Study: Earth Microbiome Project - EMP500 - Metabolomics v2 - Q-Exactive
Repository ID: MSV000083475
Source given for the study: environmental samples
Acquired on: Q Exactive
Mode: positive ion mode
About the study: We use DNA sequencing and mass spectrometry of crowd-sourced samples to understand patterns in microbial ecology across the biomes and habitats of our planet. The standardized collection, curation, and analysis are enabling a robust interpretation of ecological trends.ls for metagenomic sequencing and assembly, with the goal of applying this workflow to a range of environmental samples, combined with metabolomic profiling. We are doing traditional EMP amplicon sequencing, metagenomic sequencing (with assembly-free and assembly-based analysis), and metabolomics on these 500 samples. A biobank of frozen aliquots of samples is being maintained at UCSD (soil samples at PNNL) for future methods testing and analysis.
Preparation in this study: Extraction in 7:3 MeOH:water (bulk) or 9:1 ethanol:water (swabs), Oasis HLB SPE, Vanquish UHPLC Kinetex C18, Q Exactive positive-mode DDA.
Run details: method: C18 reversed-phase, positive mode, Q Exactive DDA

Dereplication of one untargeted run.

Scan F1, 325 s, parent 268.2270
{268.228, 230} precursor, {251.201, 1000} C16H27O2+ loss of NH3, {233.189, 116} C16H25O+ loss of H2O + NH3, {215.180, 131} C16H23+ loss of 2 H2O + NH3, {173.134, 68}, {167.143, 111} C11H19O+, {149.132, 157} C11H17+, {147.117, 170} C11H15+, {145.101, 73} C11H13+, {135.117, 204} C10H15+, {133.101, 142} C10H13+, {123.117, 197} C9H15+, {121.101, 190} C9H13+, {113.096, 97} C7H13O+, {109.101, 421} C8H13+, {107.085, 71} C8H11+, {99.080, 85} C6H11O+, {97.065, 239} C6H9O+, {95.085, 649} C7H11+, {93.070, 167} C7H9+, {91.054, 105} C7H7+, {85.065, 381} C5H9O+, {83.086, 127} C6H11+, {81.070, 553} C6H9+, {71.049, 216} C4H7O+, {69.070, 146} C5H9+, {67.055, 415} C5H7+, {57.070, 314} C4H9+
Annotation?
The ion is C16H30NO2+.

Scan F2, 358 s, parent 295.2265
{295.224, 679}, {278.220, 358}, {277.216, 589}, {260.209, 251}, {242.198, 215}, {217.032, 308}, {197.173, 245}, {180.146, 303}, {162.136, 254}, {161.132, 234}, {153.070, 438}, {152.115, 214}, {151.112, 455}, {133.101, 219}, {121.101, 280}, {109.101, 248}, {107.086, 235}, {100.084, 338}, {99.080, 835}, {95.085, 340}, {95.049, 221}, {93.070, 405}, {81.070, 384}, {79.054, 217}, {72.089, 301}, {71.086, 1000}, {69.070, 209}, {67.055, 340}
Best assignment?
Unknown.

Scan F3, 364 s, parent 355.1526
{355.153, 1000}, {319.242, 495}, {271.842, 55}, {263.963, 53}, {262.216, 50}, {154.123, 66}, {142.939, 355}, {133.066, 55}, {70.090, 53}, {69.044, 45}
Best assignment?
Unknown.

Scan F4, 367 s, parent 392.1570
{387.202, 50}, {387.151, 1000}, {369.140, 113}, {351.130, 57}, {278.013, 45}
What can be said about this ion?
No annotation.

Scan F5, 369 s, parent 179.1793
{179.178, 54} precursor, {161.132, 95}, {161.096, 40}, {155.974, 64}, {135.080, 61}, {133.101, 57}, {124.916, 35}, {123.117, 93} C9H15+ loss of C4H8, {119.086, 90}, {109.101, 246} C8H13+ loss of C5H10, {105.070, 65}, {97.101, 43} C7H13+ loss of C6H10, {95.086, 687} C7H11+ loss of C6H12, {83.086, 38}, {81.070, 1000} C6H9+ loss of C7H14, {79.054, 36}, {69.070, 41} C5H9+, {67.055, 535} C5H7+, {57.071, 30}, {55.055, 45} C4H7+
What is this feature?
The ion is C13H23+.

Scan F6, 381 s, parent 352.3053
{335.279, 263} C18H39O5+ loss of NH3, {229.217, 33}, {195.123, 312} C8H19O5+, {177.112, 80}, {151.096, 51} C6H15O4+, {133.086, 365}, {107.070, 88} C4H11O3+, {95.086, 53} C7H11+, {89.060, 1000}, {85.101, 232} C6H13+, {83.086, 34}, {81.070, 51} C6H9+, {73.065, 59} C4H9O+, {71.086, 303} C5H11+, {57.070, 200} C4H9+
Identity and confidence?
Ion C18H42NO5+, likely [M+NH4]+ of C18H38O5; structure open.
Structure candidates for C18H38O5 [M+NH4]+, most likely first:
- 2-[2-[2-(2-decoxyethoxy)ethoxy]ethoxy]ethanol, CCCCCCCCCCOCCOCCOCCOCCO: 0.37
- 2-[2-[2-[2-(8-methylnonoxy)ethoxy]ethoxy]ethoxy]ethanol, CC(C)CCCCCCCOCCOCCOCCOCCO: 0.05
- something else: 0.58

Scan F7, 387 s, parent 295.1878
{295.188, 1000} precursor, {139.020, 70}, {95.085, 171} C7H11+, {83.086, 101} C6H11+, {81.070, 205} C6H9+, {69.070, 115} C5H9+
Annotation?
The ion is C15H28NaO4+. Another ion of the same compound would help confirm this.

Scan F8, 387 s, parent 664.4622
{321.243, 36}, {277.216, 335} C18H29O2+, {233.190, 274} C16H25O+, {209.117, 31}, {191.107, 31}, {177.128, 38}, {177.112, 143} C8H17O4+, {165.091, 98} C10H13O2+, {163.112, 31}, {149.096, 31}, {147.080, 110} C10H11O+, {133.086, 585} C6H13O3+, {131.071, 76} C6H11O3+, {121.065, 205} C8H9O+, {89.060, 1000} C4H9O2+, {87.044, 173} C4H7O2+, {57.070, 460} C4H9+
What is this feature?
Ion C34H66NO11+, likely [M+NH4]+ of C34H62O11; structure open. Likely class: Benzene and substituted derivatives.
Structure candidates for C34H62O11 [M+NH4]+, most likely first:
- Oxtoxynol-10, CC(C)(C)CC(C)(C)c1ccc(OCCOCCOCCOCCOCCOCCOCCOCCOCCOCCO)cc1: 0.48
- CCCCCCCCc1ccc(OCCOCCOCCOCCOCCOCCOCCOCCOCCOCCO)cc1: 0.10
- something else: 0.42

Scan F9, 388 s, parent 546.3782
{546.378, 1000} precursor, {236.149, 125} C10H22NO5+, {159.065, 10} C7H11O4+, {145.101, 12} C11H13+, {144.102, 122} C7H14NO2+, {133.101, 12} C10H13+, {131.085, 21} C10H11+, {129.070, 15} C10H9+, {119.086, 26} C9H11+, {117.070, 28} C9H9+, {107.085, 21} C8H11+, {105.070, 38} C8H9+, {100.112, 114} C6H14N+, {95.085, 22} C7H11+, {95.049, 7} C6H7O+, {93.070, 57} C7H9+, {91.054, 62} C7H7+, {87.044, 7} C4H7O2+, {85.028, 14} C4H5O2+, {81.070, 39} C6H9+, {79.054, 64} C6H7+, {69.070, 11} C5H9+, {67.055, 60} C5H7+, {60.081, 52}, {59.073, 17}, {58.066, 154} C3H8N+, {55.055, 10} C4H7+, {55.018, 14} C3H3O+
Identity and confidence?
LDGTS 22:6, C32H51NO6, [M+H]+; lyso-DGTS or lyso-DGTA betaine lipid by its class-specific fragments.

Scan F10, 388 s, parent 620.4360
{321.242, 50} C20H33O3+, {277.216, 315} C18H29O2+, {233.190, 258} C16H25O+, {209.117, 40} C12H17O3+, {191.106, 30} C12H15O2+, {177.112, 159} C8H17O4+, {165.091, 149} C10H13O2+, {149.096, 49} C10H13O+, {147.081, 148} C10H11O+, {133.086, 623} C6H13O3+, {131.070, 60} C6H11O3+, {121.065, 202} C8H9O+, {89.060, 1000} C4H9O2+, {87.044, 145} C4H7O2+, {57.070, 433} C4H9+
Identity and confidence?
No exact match. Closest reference: Nonoxynol-9, CCCCCCCCCc1ccc(OCCOCCOCCOCCOCCOCCOCCOCCOCCO)cc1 ([M+NH4]+ 634.4525), shifted by -14.0157 (-CH2). Formula C32H58O10, [M+NH4]+. Probably one CH2 fewer (demethylated form or lower homolog); the site is not known.

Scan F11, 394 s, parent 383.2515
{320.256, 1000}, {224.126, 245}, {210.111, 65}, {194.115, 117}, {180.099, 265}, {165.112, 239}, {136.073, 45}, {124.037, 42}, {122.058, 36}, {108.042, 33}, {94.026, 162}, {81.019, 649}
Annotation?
Unassigned.

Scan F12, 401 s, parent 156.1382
{156.138, 870} precursor, {139.112, 918} C9H15O+ loss of NH3, {131.974, 38}, {121.101, 392} C9H13+ loss of H2O + NH3, {114.965, 47}, {114.128, 156} C7H16N+ loss of C2H2O, {114.091, 89} C6H12NO+ loss of C3H6, {113.963, 51}, {111.117, 229} C8H15+ loss of CH3NO, {100.076, 335} C5H10NO+ loss of C4H8, {97.101, 1000} C7H13+ loss of C2H5NO, {97.065, 275} C6H9O+ loss of C3H9N, {95.086, 168} C7H11+ loss of C2H7NO, {93.070, 235} C7H9+ loss of C2H9NO, {90.948, 43}, {86.060, 268} C4H8NO+ loss of C5H10, {84.080, 42} C5H10N+ loss of C4H8O, {83.049, 158} C5H7O+ loss of C4H11N, {81.070, 343} C6H9+ loss of C3H9NO, {79.054, 55} C6H7+ loss of C3H11NO, {72.937, 79}, {71.086, 92} C5H11+ loss of C4H7NO, {69.070, 784} C5H9+ loss of C4H9NO, {69.034, 48} C4H5O+ loss of C5H13N, {67.055, 106} C5H7+ loss of C4H11NO, {58.066, 88} C3H8N+ loss of C6H10O, {57.070, 176} C4H9+ loss of C5H9NO, {55.055, 327} C4H7+
Annotation?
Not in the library, but it fragments like Allyl hexanoate (C=CCOC(=O)CCCCC) offset by -0.9840 = +HN -O. Likely C9H17NO, observed as [M+H]+. Likely change: O replaced by NH (such as acid to amide). The formula is firmer than the structure.

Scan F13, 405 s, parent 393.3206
{393.319, 34} precursor, {239.149, 69} C10H23O6+, {177.112, 56}, {133.086, 376}, {107.070, 40}, {97.101, 31}, {89.060, 1000}, {85.101, 225} C6H13+, {73.065, 41} C4H9O+, {71.086, 216} C5H11+, {57.070, 295} C4H9+
What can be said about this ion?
The ion is C21H45O6+. Likely class: Organooxygen compounds.

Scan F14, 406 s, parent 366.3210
{349.295, 194} C19H41O5+ loss of NH3, {195.122, 323} C8H19O5+, {177.112, 67}, {151.096, 50} C6H15O4+, {133.086, 385}, {107.070, 105} C4H11O3+, {97.101, 33}, {89.060, 1000}, {85.101, 182} C6H13+, {71.086, 206} C5H11+, {57.070, 222} C4H9+
Annotation?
Ion C19H44NO5+, likely [M+NH4]+ of C19H40O5; structure open. Likely class: Organooxygen compounds.
Structure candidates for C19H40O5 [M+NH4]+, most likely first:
- 2-[2-[2-(2-undecoxyethoxy)ethoxy]ethoxy]ethanol, CCCCCCCCCCCOCCOCCOCCOCCO: 0.50
- 2-[2-[2-[2-(9-methyldecoxy)ethoxy]ethoxy]ethoxy]ethanol, CC(C)CCCCCCCCOCCOCCOCCOCCO: 0.04
- something else: 0.46

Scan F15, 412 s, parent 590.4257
{573.414, 35}, {447.259, 37}, {335.260, 34}, {291.232, 340} C19H31O2+, {247.206, 227} C17H27O+, {209.117, 34}, {191.107, 35}, {177.112, 155}, {165.091, 163} C10H13O2+, {149.096, 46} C10H13O+, {147.080, 119} C10H11O+, {133.086, 646}, {131.070, 47} C6H11O3+, {121.065, 270} C8H9O+, {89.060, 1000}, {87.044, 142} C4H7O2+, {85.101, 251} C6H13+, {71.086, 452} C5H11+, {57.070, 177} C4H9+
Best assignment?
Ion C31H60NO9+, likely [M+NH4]+ of C31H56O9; structure open.
Structure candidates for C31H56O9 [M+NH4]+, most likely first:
- CCCCCCCCCc1ccc(OCCOCCOCCOCCOCCOCCOCCOCCO)cc1: 0.42
- CCCCCCC(C)(C)c1ccc(OCCOCCOCCOCCOCCOCCOCCOCCO)cc1: 0.07
- CCC(C)CCC(CC)c1ccc(OCCOCCOCCOCCOCCOCCOCCOCCO)cc1: 0.03
- something else: 0.48

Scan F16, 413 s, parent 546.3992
{529.375, 41} C29H53O8+ loss of NH3, {403.233, 76} C20H35O8+, {335.257, 38}, {291.231, 306} C19H31O2+, {247.205, 258} C17H27O+, {221.138, 32}, {209.117, 115} C12H17O3+, {190.071, 159} C7H12NO5+, {177.112, 166}, {165.091, 191} C10H13O2+, {163.112, 33}, {147.080, 106} C10H11O+, {144.065, 268}, {134.081, 222}, {133.086, 600}, {131.071, 36}, {130.050, 134}, {121.065, 321} C8H9O+, {116.071, 64}, {107.070, 38}, {102.055, 31}, {93.070, 36}, {89.060, 1000}, {87.044, 103} C4H7O2+, {85.101, 283} C6H13+, {74.060, 94}, {71.086, 479} C5H11+, {57.070, 192} C4H9+
What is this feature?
The ion is C29H56NO8+.

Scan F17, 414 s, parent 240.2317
{240.232, 1000} precursor, {222.183, 45}, {205.197, 68}, {183.961, 44}, {109.102, 49} C8H13+, {107.085, 61} C8H11+, {103.989, 43}, {97.101, 67} C7H13+, {97.064, 44} C6H9O+, {83.086, 149} C6H11+, {69.070, 166} C5H9+, {57.070, 64} C4H9+, {55.055, 79} C4H7+
Annotation?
The ion is C15H30NO+.
Structure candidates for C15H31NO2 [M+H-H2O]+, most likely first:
- 14-aminopentadecanoic acid, CC(N)CCCCCCCCCCCCC(=O)O: 0.14
- 15-aminopentadecanoic acid, NCCCCCCCCCCCCCCC(=O)O: 0.10
- something else: 0.76

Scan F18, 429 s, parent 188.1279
{171.102, 46} C9H15O3+ loss of NH3, {158.185, 44}, {142.122, 131} C8H16NO+ loss of CH2O2, {125.096, 715} C8H13O+ loss of CH5NO2, {107.085, 95} C8H11+ loss of CH7NO3, {100.075, 44} C5H10NO+ loss of C4H8O2, {97.101, 1000} C7H13+ loss of C2H5NO3, {92.034, 38}, {86.060, 77} C4H8NO+, {83.086, 355} C6H11+, {81.070, 65} C6H9+, {79.055, 78} C6H7+, {70.983, 35}, {69.070, 62} C5H9+, {69.034, 56} C4H5O+, {67.054, 97} C5H7+, {55.055, 387} C4H7+
Which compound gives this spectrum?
Ion C9H18NO3+, likely [M+H]+ of C9H17NO3; structure open.

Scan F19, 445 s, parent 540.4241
{540.424, 267} precursor, {366.337, 63} C23H44NO2+, {340.321, 1000} C21H42NO2+, {283.263, 517} C18H35O2+, {200.952, 52}, {133.086, 34}, {123.117, 364} C9H15+, {102.091, 321} C5H12NO+, {95.085, 33}, {89.060, 32}, {84.081, 57} C5H10N+, {81.070, 146} C6H9+, {71.086, 35}, {64.978, 38}, {62.060, 30}, {57.070, 42} C4H9+
What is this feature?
Ion C31H58NO6+, likely [M+H]+ of C31H57NO6; structure open. Likely class: Fatty Acyls.
Structure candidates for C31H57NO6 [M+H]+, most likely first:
- CCCCCCCCCCCCCCCC(=O)OCCN1C(C)(C)CC(OC(=O)CCC(=O)O)CC1(C)C (in silico): 0.23
- something else: 0.77

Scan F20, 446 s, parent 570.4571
{371.226, 95}, {177.112, 203} C8H17O4+, {133.086, 551} C6H13O3+, {89.060, 1000} C4H9O2+, {87.044, 35}, {85.101, 82} C6H13+, {71.086, 195} C5H11+, {57.070, 202} C4H9+
What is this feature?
Ion C29H64NO9+, likely [M+NH4]+ of C29H60O9; structure open.
Structure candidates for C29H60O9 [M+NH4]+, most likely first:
- CCCCCCCCCCCC(C)OCCOCCOCCOCCOCCOCCOCCOCCO: 0.26
- CCCCCCCCCCCCCOCCOCCOCCOCCOCCOCCOCCOCCO: 0.14
- CCCCCCCCCCC(CC)OCCOCCOCCOCCOCCOCCOCCOCCO (in silico): 0.04
- CCCCCCC(CCCCCC)OCCOCCOCCOCCOCCOCCOCCOCCO (in silico): 0.03
- something else: 0.53

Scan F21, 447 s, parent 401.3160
{401.316, 1000} precursor, {384.290, 288} C25H38NO2+ loss of NH3, {352.369, 50}, {345.253, 116} C21H33N2O2+ loss of C4H8, {328.228, 218} C21H30NO2+ loss of C4H11N, {326.680, 40}, {109.932, 46}, {105.051, 47}, {57.070, 53} C4H9+
What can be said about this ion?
Ion C25H41N2O2+, likely [M+H]+ of C25H40N2O2; structure open. Likely class: Steroids and steroid derivatives.

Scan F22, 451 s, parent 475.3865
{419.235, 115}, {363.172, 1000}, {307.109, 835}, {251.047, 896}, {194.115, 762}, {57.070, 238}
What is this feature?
Not annotated.
